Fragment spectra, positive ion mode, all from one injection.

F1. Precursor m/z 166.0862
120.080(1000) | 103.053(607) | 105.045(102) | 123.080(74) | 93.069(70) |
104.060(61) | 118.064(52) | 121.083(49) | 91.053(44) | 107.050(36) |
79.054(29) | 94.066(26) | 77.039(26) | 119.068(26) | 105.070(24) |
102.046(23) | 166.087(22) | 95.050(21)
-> [M+H]+ of Phenylalanine (C9H11NO2); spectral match. NC(Cc1ccccc1)C(=O)O. (Organic acids and derivatives / Carboxylic acids and derivatives). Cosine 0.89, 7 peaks. tR 0.4 min.
Assigned peaks: 79.054 C6H7+ | 91.053 C7H7+ benzyl/tropylium | 93.069 C7H9+ | 103.053 C8H7+ | 118.064 C8H8N+ | 120.080 C8H10N+ phenylalanine immonium | 166.087 C9H12NO2+ precursor

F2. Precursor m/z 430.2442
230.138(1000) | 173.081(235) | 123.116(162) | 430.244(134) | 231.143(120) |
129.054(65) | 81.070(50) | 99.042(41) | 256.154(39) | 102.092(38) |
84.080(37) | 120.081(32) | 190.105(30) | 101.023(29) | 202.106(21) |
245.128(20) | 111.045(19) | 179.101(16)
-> Ion C21H36NO8+, likely [M+H]+ of C21H35NO8; structure open. Estimated probability 0.91. tR 2.9 min.
Assigned peaks: 81.070 C6H9+ | 123.116 C9H15+ | 129.054 C6H9O3+ | 173.081 C8H13O4+ | 230.138 C11H20NO4+ | 430.244 C21H36NO8+ precursor
Candidates for C21H35NO8 [M+H]+, with the chance of each: CCOC(=O)CCC(=O)OCCN1C(C)(C)CC(OC(=O)CCC(=O)O)CC1(C)C (in silico): 0.20 | not listed: 0.80

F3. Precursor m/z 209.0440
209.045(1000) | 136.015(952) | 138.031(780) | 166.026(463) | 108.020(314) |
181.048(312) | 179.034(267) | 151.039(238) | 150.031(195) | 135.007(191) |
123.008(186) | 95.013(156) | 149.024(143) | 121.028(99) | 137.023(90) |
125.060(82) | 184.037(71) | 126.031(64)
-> The ion is C10H9O5+. Estimated probability 1.00. tR 3.7 min.
Assigned peaks: 95.013 C5H3O2+ | 108.020 C6H4O2+• | 121.028 C7H5O2+ | 125.060 C7H9O2+ | 136.015 C7H4O3+• | 137.023 C7H5O3+ | 138.031 C7H6O3+• | 150.031 C8H6O3+• | 151.039 C8H7O3+ | 166.026 C8H6O4+• | 181.048 C9H9O4+ | 209.045 C10H9O5+ precursor

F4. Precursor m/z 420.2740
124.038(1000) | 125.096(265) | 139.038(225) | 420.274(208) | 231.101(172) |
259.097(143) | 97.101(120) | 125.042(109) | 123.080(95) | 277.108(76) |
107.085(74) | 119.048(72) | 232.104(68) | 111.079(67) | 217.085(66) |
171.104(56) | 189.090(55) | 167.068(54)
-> The ion is C24H38NO5+. Estimated probability 0.97. tR 3.9 min.
Assigned peaks: 97.101 C7H13+ | 107.085 C8H11+ | 111.079 C7H11O+ | 119.048 C8H7O+ | 124.038 C6H6NO2+ | 125.096 C8H13O+ | 139.038 C7H7O3+ | 189.090 C12H13O2+ | 217.085 C13H13O3+ | 231.101 C14H15O3+ | 420.274 C24H38NO5+ precursor

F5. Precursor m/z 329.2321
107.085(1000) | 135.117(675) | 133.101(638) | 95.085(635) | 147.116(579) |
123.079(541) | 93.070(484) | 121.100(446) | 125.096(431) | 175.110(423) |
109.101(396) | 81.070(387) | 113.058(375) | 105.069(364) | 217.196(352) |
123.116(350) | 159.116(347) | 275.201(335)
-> Ion formula probably C18H33O5+. Estimated probability 0.85. tR 4.2 min.
Assigned peaks: 81.070 C6H9+ | 93.070 C7H9+ | 95.085 C7H11+ | 105.069 C8H9+ | 107.085 C8H11+ | 109.101 C8H13+ | 121.100 C9H13+ | 123.116 C9H15+ | 125.096 C8H13O+ | 133.101 C10H13+ | 135.117 C10H15+ | 147.116 C11H15+ | 159.116 C12H15+ | 175.110 C12H15O+

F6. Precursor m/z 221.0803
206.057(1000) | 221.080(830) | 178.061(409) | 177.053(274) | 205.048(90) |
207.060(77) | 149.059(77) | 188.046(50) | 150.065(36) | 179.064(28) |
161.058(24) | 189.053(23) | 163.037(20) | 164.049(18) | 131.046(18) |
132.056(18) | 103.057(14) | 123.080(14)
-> Formula C12H12O4, ion [M+H]+. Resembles Eugenitin (COc1cc2oc(C)cc(=O)c2c(O)c1C) but not peak for peak; possibly an isomer. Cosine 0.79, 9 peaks. tR 4.4 min.
Assigned peaks: 149.059 C9H9O2+ | 177.053 C10H9O3+ | 178.061 C10H10O3+• | 189.053 C11H9O3+ | 205.048 C11H9O4+ | 206.057 C11H10O4+• | 221.080 C12H13O4+ precursor

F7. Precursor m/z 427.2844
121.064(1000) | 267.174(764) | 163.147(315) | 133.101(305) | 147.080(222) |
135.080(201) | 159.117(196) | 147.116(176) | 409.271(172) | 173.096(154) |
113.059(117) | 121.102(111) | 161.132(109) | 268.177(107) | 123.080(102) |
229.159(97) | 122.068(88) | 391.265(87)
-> Ion C27H39O4+, likely [M+H]+ of C27H38O4; structure open. Class: Steroids and steroid derivatives. Estimated probability 0.93. tR 4.9 min.
Assigned peaks: 113.059 C6H9O2+ | 121.064 C8H9O+ | 133.101 C10H13+ | 135.080 C9H11O+ | 147.080 C10H11O+ | 147.116 C11H15+ | 161.132 C12H17+ | 163.147 C12H19+ | 173.096 C12H13O+ | 267.174 C19H23O+ | 409.271 C27H37O3+

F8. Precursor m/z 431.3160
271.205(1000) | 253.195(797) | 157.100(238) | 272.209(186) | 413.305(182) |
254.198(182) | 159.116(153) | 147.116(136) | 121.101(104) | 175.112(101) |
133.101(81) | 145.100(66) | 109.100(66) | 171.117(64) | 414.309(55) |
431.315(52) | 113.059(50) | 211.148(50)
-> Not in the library, but it fragments like diosgenin (CC1CCC2(OC1)OC1CC3C4CC=C5CC(O)CCC5(C)C4CCC3(C)C1C2C) offset by +15.9949 = +O. That gives C27H42O4 ([M+H]+). Suggests an extra oxygen (hydroxylated or oxidized form). The formula is firmer than the structure. tR 4.9 min.
Assigned peaks: 109.100 C8H13+ | 121.101 C9H13+ | 133.101 C10H13+ | 145.100 C11H13+ | 147.116 C11H15+ | 157.100 C12H13+ | 159.116 C12H15+ | 171.117 C13H15+ | 175.112 C12H15O+ | 211.148 C16H19+ | 253.195 C19H25+ | 271.205 C19H27O+ | 431.315 C27H43O4+ precursor

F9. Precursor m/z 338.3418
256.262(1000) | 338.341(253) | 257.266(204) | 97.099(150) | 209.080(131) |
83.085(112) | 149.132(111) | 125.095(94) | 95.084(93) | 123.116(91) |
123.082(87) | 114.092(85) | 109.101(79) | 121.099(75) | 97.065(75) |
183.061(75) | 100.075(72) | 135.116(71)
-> The ion is C22H44NO+. Estimated probability 1.00. tR 6.7 min.
Assigned peaks: 83.085 C6H11+ | 95.084 C7H11+ | 97.065 C6H9O+ | 100.075 C5H10NO+ | 109.101 C8H13+ | 114.092 C6H12NO+ | 123.116 C9H15+ | 125.095 C8H13O+ | 135.116 C10H15+ | 149.132 C11H17+ | 256.262 C16H34NO+ | 338.341 C22H44NO+ precursor

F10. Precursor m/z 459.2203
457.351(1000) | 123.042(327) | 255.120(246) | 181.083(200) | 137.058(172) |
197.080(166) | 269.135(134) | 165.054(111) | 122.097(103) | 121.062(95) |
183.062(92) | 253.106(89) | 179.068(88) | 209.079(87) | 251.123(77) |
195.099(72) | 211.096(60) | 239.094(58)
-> No confident match or formula. tR 8.1 min.

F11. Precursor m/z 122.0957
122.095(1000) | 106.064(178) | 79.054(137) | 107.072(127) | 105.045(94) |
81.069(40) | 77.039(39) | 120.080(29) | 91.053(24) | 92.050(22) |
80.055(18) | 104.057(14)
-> The ion is C8H12N+. Estimated probability 0.92. tR 8.5 min.
Assigned peaks: 77.039 C6H5+ | 79.054 C6H7+ | 81.069 C6H9+ | 91.053 C7H7+ | 106.064 C7H8N+ | 107.072 C7H9N+• | 122.095 C8H12N+ precursor

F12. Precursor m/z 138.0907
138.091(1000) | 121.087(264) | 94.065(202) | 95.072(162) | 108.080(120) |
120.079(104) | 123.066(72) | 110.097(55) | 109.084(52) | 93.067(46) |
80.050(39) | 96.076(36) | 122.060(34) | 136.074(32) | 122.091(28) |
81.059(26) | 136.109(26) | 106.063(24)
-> Ion C8H12NO+, likely [M+H]+ of C8H11NO; structure open. Estimated probability 0.91. tR 9.1 min.
Assigned peaks: 80.050 C5H6N+ | 94.065 C6H8N+ | 108.080 C7H10N+ | 110.097 C7H12N+ | 120.079 C8H10N+ | 121.087 C8H11N+• | 122.060 C7H8NO+ | 138.091 C8H12NO+ precursor

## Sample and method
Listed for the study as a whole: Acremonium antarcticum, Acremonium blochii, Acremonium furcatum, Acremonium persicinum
Mass spectrometer: impact HD
Preparation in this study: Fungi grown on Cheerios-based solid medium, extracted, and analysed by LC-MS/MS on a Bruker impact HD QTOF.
Medium: Cheerios-based medium
Material: fungal culture extract
Data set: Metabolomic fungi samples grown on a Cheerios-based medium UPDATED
